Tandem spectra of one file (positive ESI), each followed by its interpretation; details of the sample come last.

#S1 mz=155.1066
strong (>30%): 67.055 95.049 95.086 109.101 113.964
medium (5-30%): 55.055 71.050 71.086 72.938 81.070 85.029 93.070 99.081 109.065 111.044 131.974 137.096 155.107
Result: Composition C9H15O2+; not identified further. Estimated probability 1.00. RT 8.5 min.
Assigned peaks: 55.055 = C4H7+; 67.055 = C5H7+ (loss of C4H8O2); 71.050 = C4H7O+ (loss of C5H8O); 71.086 = C5H11+ (loss of C4H4O2); 81.070 = C6H9+ (loss of C3H6O2); 85.029 = C4H5O2+ (loss of C5H10); 93.070 = C7H9+ (loss of C2H6O2); 95.049 = C6H7O+ (loss of C3H8O); 95.086 = C7H11+ (loss of C2H4O2); 99.081 = C6H11O+ (loss of C3H4O); 109.065 = C7H9O+ (loss of C2H6O); 109.101 = C8H13+ (loss of CH2O2); 111.044 = C6H7O2+ (loss of C3H8); 137.096 = C9H13O+ (loss of H2O); 155.107 = C9H15O2+ precursor

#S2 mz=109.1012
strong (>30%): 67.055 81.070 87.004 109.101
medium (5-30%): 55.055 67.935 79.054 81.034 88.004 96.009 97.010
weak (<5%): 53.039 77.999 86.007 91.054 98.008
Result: Composition C8H13+; not identified further. Estimated probability 1.00. RT 8.5 min.
Assigned peaks: 55.055 = C4H7+ (loss of C4H6); 67.055 = C5H7+ (loss of C3H6); 79.054 = C6H7+ (loss of C2H6); 81.070 = C6H9+ (loss of C2H4); 109.101 = C8H13+ precursor

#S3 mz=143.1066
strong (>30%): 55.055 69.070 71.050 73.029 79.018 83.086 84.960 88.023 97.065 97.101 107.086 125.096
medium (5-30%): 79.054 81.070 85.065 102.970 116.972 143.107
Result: Likely formula C8H14O2 ([M+H]+, ion C8H15O2+). Estimated probability 0.79. RT 8.5 min.
Assigned peaks: 55.055 = C4H7+ (loss of C4H8O2); 69.070 = C5H9+ (loss of C3H6O2); 71.050 = C4H7O+ (loss of C4H8O); 73.029 = C3H5O2+ (loss of C5H10); 79.054 = C6H7+ (loss of C2H8O2); 81.070 = C6H9+ (loss of C2H6O2); 83.086 = C6H11+ (loss of C2H4O2); 85.065 = C5H9O+ (loss of C3H6O); 97.065 = C6H9O+ (loss of C2H6O); 97.101 = C7H13+ (loss of CH2O2); 107.086 = C8H11+ (loss of 2 H2O); 143.107 = C8H15O2+ precursor

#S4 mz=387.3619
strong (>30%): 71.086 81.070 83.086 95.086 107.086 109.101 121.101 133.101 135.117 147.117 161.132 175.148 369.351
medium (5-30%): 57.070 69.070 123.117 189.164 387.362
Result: Likely formula C27H46O ([M+H]+, ion C27H47O+). Likely class: Steroids and steroid derivatives. Estimated probability 0.95. RT 8.5 min.
Assigned peaks: 57.070 = C4H9+; 69.070 = C5H9+; 71.086 = C5H11+; 81.070 = C6H9+; 83.086 = C6H11+; 95.086 = C7H11+; 107.086 = C8H11+; 109.101 = C8H13+; 123.117 = C9H15+; 135.117 = C10H15+; 147.117 = C11H15+; 161.132 = C12H17+; 175.148 = C13H19+; 189.164 = C14H21+; 369.351 = C27H45+ (loss of H2O); 387.362 = C27H47O+ precursor
Possible structures for C27H46O [M+H]+ (probability): 15% Cholestan-3-One, CC(C)CCCC(C)C1CCC2C3CCC4CC(=O)CCC4(C)C3CCC12C; 5% CC(C)CCCC(C)C1CCC2C3CCC4CC(O)CCC45CC35CCC12C; 80% something else

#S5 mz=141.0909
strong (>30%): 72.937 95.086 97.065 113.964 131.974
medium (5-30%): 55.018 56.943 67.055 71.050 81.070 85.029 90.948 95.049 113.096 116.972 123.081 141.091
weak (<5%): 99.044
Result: Composition C8H13O2+; not identified further. Estimated probability 0.99. RT 8.5 min.
Assigned peaks: 55.018 = C3H3O+ (loss of C5H10O); 67.055 = C5H7+ (loss of C3H6O2); 71.050 = C4H7O+ (loss of C4H6O); 81.070 = C6H9+ (loss of C2H4O2); 85.029 = C4H5O2+ (loss of C4H8); 95.049 = C6H7O+ (loss of C2H6O); 95.086 = C7H11+ (loss of CH2O2); 97.065 = C6H9O+ (loss of C2H4O); 99.044 = C5H7O2+ (loss of C3H6); 113.096 = C7H13O+ (loss of CO); 141.091 = C8H13O2+ precursor

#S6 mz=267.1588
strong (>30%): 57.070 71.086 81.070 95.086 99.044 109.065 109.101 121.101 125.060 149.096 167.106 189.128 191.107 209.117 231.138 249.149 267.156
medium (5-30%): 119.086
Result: Composition C15H23O4+; not identified further. Estimated probability 1.00. RT 8.6 min.
Assigned peaks: 57.070 = C4H9+; 71.086 = C5H11+; 81.070 = C6H9+; 95.086 = C7H11+; 99.044 = C5H7O2+; 109.065 = C7H9O+; 109.101 = C8H13+; 119.086 = C9H11+; 125.060 = C7H9O2+; 167.106 = C10H15O2+; 189.128 = C13H17O+ (loss of C2H6O3); 191.107 = C12H15O2+ (loss of C3H8O2); 209.117 = C12H17O3+ (loss of C3H6O); 231.138 = C15H19O2+ (loss of 2 H2O); 249.149 = C15H21O3+ (loss of H2O)

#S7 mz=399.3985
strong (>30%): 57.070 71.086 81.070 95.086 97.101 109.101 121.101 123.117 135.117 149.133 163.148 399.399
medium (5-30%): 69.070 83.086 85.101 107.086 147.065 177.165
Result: Composition C29H51+; not identified further. Estimated probability 0.92. RT 8.6 min.
Assigned peaks: 57.070 = C4H9+; 69.070 = C5H9+; 71.086 = C5H11+; 81.070 = C6H9+; 83.086 = C6H11+; 85.101 = C6H13+; 95.086 = C7H11+; 97.101 = C7H13+; 107.086 = C8H11+; 109.101 = C8H13+; 123.117 = C9H15+; 135.117 = C10H15+; 149.133 = C11H17+; 163.148 = C12H19+; 177.165 = C13H21+; 399.399 = C29H51+ precursor

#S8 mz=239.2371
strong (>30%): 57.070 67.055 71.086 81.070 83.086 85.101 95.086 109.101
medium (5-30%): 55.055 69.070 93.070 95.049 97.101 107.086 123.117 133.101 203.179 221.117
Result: Composition C16H31O+; not identified further. Estimated probability 1.00. RT 8.6 min.
Assigned peaks: 55.055 = C4H7+; 57.070 = C4H9+; 67.055 = C5H7+; 69.070 = C5H9+; 71.086 = C5H11+; 81.070 = C6H9+; 83.086 = C6H11+; 85.101 = C6H13+; 93.070 = C7H9+; 95.086 = C7H11+; 97.101 = C7H13+; 107.086 = C8H11+; 109.101 = C8H13+; 123.117 = C9H15+

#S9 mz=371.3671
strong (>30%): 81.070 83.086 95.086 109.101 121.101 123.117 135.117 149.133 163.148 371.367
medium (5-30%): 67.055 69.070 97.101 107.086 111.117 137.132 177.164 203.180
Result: Composition C27H47+; not identified further. Likely class: Steroids and steroid derivatives. Estimated probability 1.00. RT 8.6 min.
Assigned peaks: 67.055 = C5H7+; 69.070 = C5H9+; 81.070 = C6H9+; 83.086 = C6H11+; 95.086 = C7H11+; 97.101 = C7H13+; 107.086 = C8H11+; 109.101 = C8H13+; 111.117 = C8H15+; 123.117 = C9H15+; 135.117 = C10H15+; 137.132 = C10H17+; 149.133 = C11H17+; 163.148 = C12H19+; 177.164 = C13H21+; 203.180 = C15H23+; 371.367 = C27H47+ precursor

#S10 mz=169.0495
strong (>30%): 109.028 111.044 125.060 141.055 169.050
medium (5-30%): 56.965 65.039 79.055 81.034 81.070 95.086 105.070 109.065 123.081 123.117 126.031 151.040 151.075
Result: Composition C8H9O4+; not identified further. Estimated probability 1.00. RT 8.6 min.
Assigned peaks: 65.039 = C5H5+; 79.055 = C6H7+ (loss of C2H2O4); 81.034 = C5H5O+ (loss of C3H4O3); 81.070 = C6H9+ (loss of C2O4); 109.028 = C6H5O2+ (loss of C2H4O2); 111.044 = C6H7O2+ (loss of C2H2O2); 125.060 = C7H9O2+ (loss of CO2); 126.031 = C6H6O3+•; 141.055 = C7H9O3+ (loss of CO); 151.040 = C8H7O3+ (loss of H2O); 169.050 = C8H9O4+ precursor

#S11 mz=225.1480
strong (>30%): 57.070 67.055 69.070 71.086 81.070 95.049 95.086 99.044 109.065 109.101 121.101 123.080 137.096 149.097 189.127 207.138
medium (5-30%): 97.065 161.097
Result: Likely formula C13H20O3 ([M+H]+, ion C13H21O3+). Estimated probability 0.84. RT 8.7 min.
Assigned peaks: 57.070 = C4H9+; 67.055 = C5H7+; 69.070 = C5H9+; 71.086 = C5H11+; 81.070 = C6H9+; 95.049 = C6H7O+; 95.086 = C7H11+; 97.065 = C6H9O+; 99.044 = C5H7O2+; 109.065 = C7H9O+; 109.101 = C8H13+; 137.096 = C9H13O+ (loss of C4H8O2); 161.097 = C11H13O+ (loss of C2H8O2); 189.127 = C13H17O+ (loss of 2 H2O); 207.138 = C13H19O2+ (loss of H2O)

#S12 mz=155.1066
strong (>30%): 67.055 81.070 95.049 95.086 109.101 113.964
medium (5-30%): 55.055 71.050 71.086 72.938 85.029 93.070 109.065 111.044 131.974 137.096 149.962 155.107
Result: Likely formula C9H14O2 ([M+H]+, ion C9H15O2+). Estimated probability 0.79. RT 8.7 min.
Assigned peaks: 55.055 = C4H7+; 67.055 = C5H7+ (loss of C4H8O2); 71.050 = C4H7O+ (loss of C5H8O); 71.086 = C5H11+ (loss of C4H4O2); 81.070 = C6H9+ (loss of C3H6O2); 85.029 = C4H5O2+ (loss of C5H10); 93.070 = C7H9+ (loss of C2H6O2); 95.049 = C6H7O+ (loss of C3H8O); 95.086 = C7H11+ (loss of C2H4O2); 109.065 = C7H9O+ (loss of C2H6O); 109.101 = C8H13+ (loss of CH2O2); 111.044 = C6H7O2+ (loss of C3H8); 137.096 = C9H13O+ (loss of H2O); 155.107 = C9H15O2+ precursor
Possible structures for C9H14O2 [M+H]+ (probability): 20% 5-pent-1-enyloxolan-2-one, CCCC=CC1CCC(=O)O1; 80% something else

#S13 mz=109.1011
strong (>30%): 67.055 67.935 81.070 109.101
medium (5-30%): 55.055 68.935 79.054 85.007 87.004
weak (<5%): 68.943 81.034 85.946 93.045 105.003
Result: Composition C8H13+; not identified further. Estimated probability 0.98. RT 8.7 min.
Assigned peaks: 55.055 = C4H7+ (loss of C4H6); 67.055 = C5H7+ (loss of C3H6); 79.054 = C6H7+ (loss of C2H6); 81.070 = C6H9+ (loss of C2H4); 109.101 = C8H13+ precursor
Possible structures for C8H12 [M+H]+ (probability): 6% 4-Vinylcyclohexene, C=CC1CC=CCC1; 4% 1,3-Octadiene, C1=CCCCCC=C1; 90% something else

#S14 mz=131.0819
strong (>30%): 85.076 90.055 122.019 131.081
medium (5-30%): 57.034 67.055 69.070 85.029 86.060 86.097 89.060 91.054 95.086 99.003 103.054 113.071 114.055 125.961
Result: Composition C5H11N2O2+; not identified further. Likely class: Carboxylic acids and derivatives. Estimated probability 0.96. RT 8.7 min.
Assigned peaks: 57.034 = C3H5O+ (loss of C2H6N2O); 85.029 = C4H5O2+ (loss of CH6N2); 85.076 = C4H9N2+ (loss of CH2O2); 86.060 = C4H8NO+ (loss of CH3NO); 89.060 = C4H9O2+ (loss of CH2N2); 90.055 = C3H8NO2+ (loss of C2H3N); 113.071 = C5H9N2O+ (loss of H2O); 114.055 = C5H8NO2+ (loss of NH3); 131.081 = C5H11N2O2+ precursor

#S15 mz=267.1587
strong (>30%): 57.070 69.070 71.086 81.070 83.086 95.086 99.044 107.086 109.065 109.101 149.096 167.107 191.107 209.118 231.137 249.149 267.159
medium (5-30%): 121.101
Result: Composition C15H23O4+; not identified further. Estimated probability 0.99. RT 8.7 min.
Assigned peaks: 57.070 = C4H9+; 69.070 = C5H9+; 71.086 = C5H11+; 81.070 = C6H9+; 83.086 = C6H11+; 95.086 = C7H11+; 99.044 = C5H7O2+; 107.086 = C8H11+; 109.065 = C7H9O+; 109.101 = C8H13+; 167.107 = C10H15O2+; 191.107 = C12H15O2+ (loss of C3H8O2); 209.118 = C12H17O3+ (loss of C3H6O); 231.137 = C15H19O2+ (loss of 2 H2O); 249.149 = C15H21O3+ (loss of H2O); 267.159 = C15H23O4+ precursor

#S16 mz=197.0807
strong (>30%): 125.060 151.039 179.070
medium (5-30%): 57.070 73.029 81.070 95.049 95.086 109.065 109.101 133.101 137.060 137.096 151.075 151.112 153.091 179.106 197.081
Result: Likely formula C10H12O4 ([M+H]+, ion C10H13O4+). Estimated probability 0.91. RT 8.7 min.
Assigned peaks: 57.070 = C4H9+; 73.029 = C3H5O2+; 81.070 = C6H9+; 95.049 = C6H7O+; 95.086 = C7H11+; 109.065 = C7H9O+ (loss of C3H4O3); 109.101 = C8H13+ (loss of C2O4); 125.060 = C7H9O2+ (loss of C3H4O2); 137.060 = C8H9O2+ (loss of C2H4O2); 151.039 = C8H7O3+ (loss of C2H6O); 151.075 = C9H11O2+ (loss of CH2O2); 153.091 = C9H13O2+ (loss of CO2); 179.070 = C10H11O3+ (loss of H2O); 197.081 = C10H13O4+ precursor
Possible structures for C10H12O4 [M+H]+ (probability): 10% beta-Hydroxypropiovanillone, COc1cc(C(=O)CCO)ccc1O; 5% COc1ccc(O)c(C(=O)CCO)c1 (in silico); 85% something else

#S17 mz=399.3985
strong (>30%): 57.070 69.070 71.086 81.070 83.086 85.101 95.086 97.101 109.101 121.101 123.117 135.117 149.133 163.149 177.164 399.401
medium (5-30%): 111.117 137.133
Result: Composition C29H51+; not identified further. Likely class: Steroids and steroid derivatives. Estimated probability 0.92. RT 8.8 min.
Assigned peaks: 57.070 = C4H9+; 69.070 = C5H9+; 71.086 = C5H11+; 81.070 = C6H9+; 83.086 = C6H11+; 85.101 = C6H13+; 95.086 = C7H11+; 97.101 = C7H13+; 109.101 = C8H13+; 111.117 = C8H15+; 123.117 = C9H15+; 135.117 = C10H15+; 137.133 = C10H17+; 149.133 = C11H17+; 163.149 = C12H19+; 177.164 = C13H21+; 399.401 = C29H51+ precursor

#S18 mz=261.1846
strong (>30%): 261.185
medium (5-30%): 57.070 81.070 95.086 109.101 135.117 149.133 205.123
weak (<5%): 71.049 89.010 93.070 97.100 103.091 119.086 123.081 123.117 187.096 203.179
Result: Composition C17H25O2+; not identified further. Estimated probability 0.99. RT 8.8 min.
Assigned peaks: 57.070 = C4H9+; 71.049 = C4H7O+; 81.070 = C6H9+; 93.070 = C7H9+; 95.086 = C7H11+; 97.100 = C7H13+; 109.101 = C8H13+; 119.086 = C9H11+; 123.117 = C9H15+; 135.117 = C10H15+; 149.133 = C11H17+; 203.179 = C15H23+ (loss of C2H2O2); 205.123 = C13H17O2+ (loss of C4H8); 261.185 = C17H25O2+ precursor

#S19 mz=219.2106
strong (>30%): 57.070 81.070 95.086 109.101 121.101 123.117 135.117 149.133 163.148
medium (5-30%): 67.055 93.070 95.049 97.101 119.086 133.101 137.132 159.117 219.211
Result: Composition C16H27+; not identified further. Estimated probability 0.99. RT 8.8 min.
Assigned peaks: 57.070 = C4H9+; 67.055 = C5H7+; 81.070 = C6H9+; 93.070 = C7H9+; 95.086 = C7H11+; 97.101 = C7H13+; 109.101 = C8H13+; 119.086 = C9H11+; 123.117 = C9H15+ (loss of C7H12); 135.117 = C10H15+ (loss of C6H12); 137.132 = C10H17+ (loss of C6H10); 149.133 = C11H17+ (loss of C5H10); 163.148 = C12H19+ (loss of C4H8); 219.211 = C16H27+ precursor

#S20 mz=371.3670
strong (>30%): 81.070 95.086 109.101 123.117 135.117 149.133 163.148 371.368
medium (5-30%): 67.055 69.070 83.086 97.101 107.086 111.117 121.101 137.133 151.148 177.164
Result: Composition C27H47+; not identified further. Estimated probability 1.00. RT 8.8 min.
Assigned peaks: 67.055 = C5H7+; 69.070 = C5H9+; 81.070 = C6H9+; 83.086 = C6H11+; 95.086 = C7H11+; 97.101 = C7H13+; 107.086 = C8H11+; 109.101 = C8H13+; 111.117 = C8H15+; 123.117 = C9H15+; 135.117 = C10H15+; 137.133 = C10H17+; 149.133 = C11H17+; 151.148 = C11H19+; 163.148 = C12H19+; 177.164 = C13H21+; 371.368 = C27H47+ precursor

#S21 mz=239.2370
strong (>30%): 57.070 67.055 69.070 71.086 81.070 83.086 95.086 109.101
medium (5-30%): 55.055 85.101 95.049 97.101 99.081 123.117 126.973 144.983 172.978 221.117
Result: Composition C16H31O+; not identified further. Likely class: Fatty Acyls. Estimated probability 1.00. RT 8.8 min.
Assigned peaks: 55.055 = C4H7+; 57.070 = C4H9+; 67.055 = C5H7+; 69.070 = C5H9+; 71.086 = C5H11+; 81.070 = C6H9+; 83.086 = C6H11+; 85.101 = C6H13+; 95.086 = C7H11+; 97.101 = C7H13+; 99.081 = C6H11O+; 109.101 = C8H13+; 123.117 = C9H15+

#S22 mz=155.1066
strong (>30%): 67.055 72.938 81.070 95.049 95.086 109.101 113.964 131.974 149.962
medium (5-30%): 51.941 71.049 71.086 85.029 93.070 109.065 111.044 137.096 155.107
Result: Composition C9H15O2+; not identified further. Estimated probability 1.00. RT 8.9 min.
Assigned peaks: 67.055 = C5H7+ (loss of C4H8O2); 71.049 = C4H7O+ (loss of C5H8O); 71.086 = C5H11+ (loss of C4H4O2); 81.070 = C6H9+ (loss of C3H6O2); 85.029 = C4H5O2+ (loss of C5H10); 93.070 = C7H9+ (loss of C2H6O2); 95.049 = C6H7O+ (loss of C3H8O); 95.086 = C7H11+ (loss of C2H4O2); 109.065 = C7H9O+ (loss of C2H6O); 109.101 = C8H13+ (loss of CH2O2); 111.044 = C6H7O2+ (loss of C3H8); 137.096 = C9H13O+ (loss of H2O); 155.107 = C9H15O2+ precursor
Possible structures (probability): 5% 5-pentyl-3H-furan-2-one, CCCCCC1=CCC(=O)O1 as [M+H]+; 5% 4-oxononanoic acid, CCCCCC(=O)CCC(=O)O as [M+H-H2O]+; 90% something else

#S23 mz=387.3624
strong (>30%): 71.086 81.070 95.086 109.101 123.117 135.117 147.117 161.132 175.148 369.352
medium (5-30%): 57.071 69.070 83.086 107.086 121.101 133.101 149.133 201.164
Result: Likely formula C27H46O ([M+H]+, ion C27H47O+). Likely class: Steroids and steroid derivatives. Estimated probability 0.96. RT 8.9 min.
Assigned peaks: 57.071 = C4H9+; 69.070 = C5H9+; 71.086 = C5H11+; 81.070 = C6H9+; 83.086 = C6H11+; 95.086 = C7H11+; 107.086 = C8H11+; 109.101 = C8H13+; 123.117 = C9H15+; 135.117 = C10H15+; 147.117 = C11H15+; 149.133 = C11H17+; 161.132 = C12H17+; 175.148 = C13H19+; 201.164 = C15H21+; 369.352 = C27H45+ (loss of H2O)
Possible structures for C27H46O [M+H]+ (probability): 15% Cholestan-3-One, CC(C)CCCC(C)C1CCC2C3CCC4CC(=O)CCC4(C)C3CCC12C; 5% CC(C)CCCC(C)C1CCC2C3CCC4CC(O)CCC45CC35CCC12C; 80% something else

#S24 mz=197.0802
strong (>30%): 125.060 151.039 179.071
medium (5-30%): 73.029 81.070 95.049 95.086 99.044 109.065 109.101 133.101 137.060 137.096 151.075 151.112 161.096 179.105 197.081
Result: Likely formula C10H12O4 ([M+H]+, ion C10H13O4+). Estimated probability 0.90. RT 8.9 min.
Assigned peaks: 73.029 = C3H5O2+; 81.070 = C6H9+; 95.049 = C6H7O+; 95.086 = C7H11+; 99.044 = C5H7O2+ (loss of C5H6O2); 109.065 = C7H9O+ (loss of C3H4O3); 109.101 = C8H13+ (loss of C2O4); 125.060 = C7H9O2+ (loss of C3H4O2); 137.060 = C8H9O2+ (loss of C2H4O2); 151.039 = C8H7O3+ (loss of C2H6O); 151.075 = C9H11O2+ (loss of CH2O2); 179.071 = C10H11O3+ (loss of H2O); 197.081 = C10H13O4+ precursor

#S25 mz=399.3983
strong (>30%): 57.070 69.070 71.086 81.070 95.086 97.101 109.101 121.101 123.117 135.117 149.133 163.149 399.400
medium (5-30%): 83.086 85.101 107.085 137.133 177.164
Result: Composition C29H51+; not identified further. Estimated probability 0.92. RT 8.9 min.
Assigned peaks: 57.070 = C4H9+; 69.070 = C5H9+; 71.086 = C5H11+; 81.070 = C6H9+; 83.086 = C6H11+; 85.101 = C6H13+; 95.086 = C7H11+; 97.101 = C7H13+; 107.085 = C8H11+; 109.101 = C8H13+; 123.117 = C9H15+; 135.117 = C10H15+; 137.133 = C10H17+; 149.133 = C11H17+; 163.149 = C12H19+; 177.164 = C13H21+; 399.400 = C29H51+ precursor

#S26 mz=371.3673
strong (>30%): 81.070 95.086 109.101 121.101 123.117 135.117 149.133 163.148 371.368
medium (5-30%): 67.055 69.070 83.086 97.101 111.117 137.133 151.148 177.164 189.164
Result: Composition C27H47+; not identified further. Likely class: Steroids and steroid derivatives. Estimated probability 1.00. RT 9.0 min.
Assigned peaks: 67.055 = C5H7+; 69.070 = C5H9+; 81.070 = C6H9+; 83.086 = C6H11+; 95.086 = C7H11+; 97.101 = C7H13+; 109.101 = C8H13+; 111.117 = C8H15+; 123.117 = C9H15+; 135.117 = C10H15+; 137.133 = C10H17+; 149.133 = C11H17+; 151.148 = C11H19+; 163.148 = C12H19+; 177.164 = C13H21+; 189.164 = C14H21+; 371.368 = C27H47+ precursor

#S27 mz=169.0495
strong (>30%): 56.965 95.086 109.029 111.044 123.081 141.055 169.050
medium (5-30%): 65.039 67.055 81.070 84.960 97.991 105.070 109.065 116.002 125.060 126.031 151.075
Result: Likely formula C8H8O4 ([M+H]+, ion C8H9O4+). Estimated probability 0.92. RT 9.0 min.
Assigned peaks: 65.039 = C5H5+; 67.055 = C5H7+; 81.070 = C6H9+ (loss of C2O4); 109.029 = C6H5O2+ (loss of C2H4O2); 111.044 = C6H7O2+ (loss of C2H2O2); 125.060 = C7H9O2+ (loss of CO2); 126.031 = C6H6O3+•; 141.055 = C7H9O3+ (loss of CO); 169.050 = C8H9O4+ precursor

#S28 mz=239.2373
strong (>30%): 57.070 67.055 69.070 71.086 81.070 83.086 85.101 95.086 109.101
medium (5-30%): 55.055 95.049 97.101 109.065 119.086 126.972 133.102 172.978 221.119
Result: Composition C16H31O+; not identified further. Estimated probability 1.00. RT 9.0 min.
Assigned peaks: 55.055 = C4H7+; 57.070 = C4H9+; 67.055 = C5H7+; 69.070 = C5H9+; 71.086 = C5H11+; 81.070 = C6H9+; 83.086 = C6H11+; 85.101 = C6H13+; 95.086 = C7H11+; 97.101 = C7H13+; 109.101 = C8H13+

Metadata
Sample origin: Homo sapiens
Mass spectrometer: Q Exactive
Study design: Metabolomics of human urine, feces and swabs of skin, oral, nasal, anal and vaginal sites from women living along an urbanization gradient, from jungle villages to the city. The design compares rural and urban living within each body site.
Method: C18 positive ESI, Q Exactive
Clinical group: healthy
Material: anal region
Extract: ethanol-water (9:1)
Data set: Amerindians UrbanizationGradient
MassIVE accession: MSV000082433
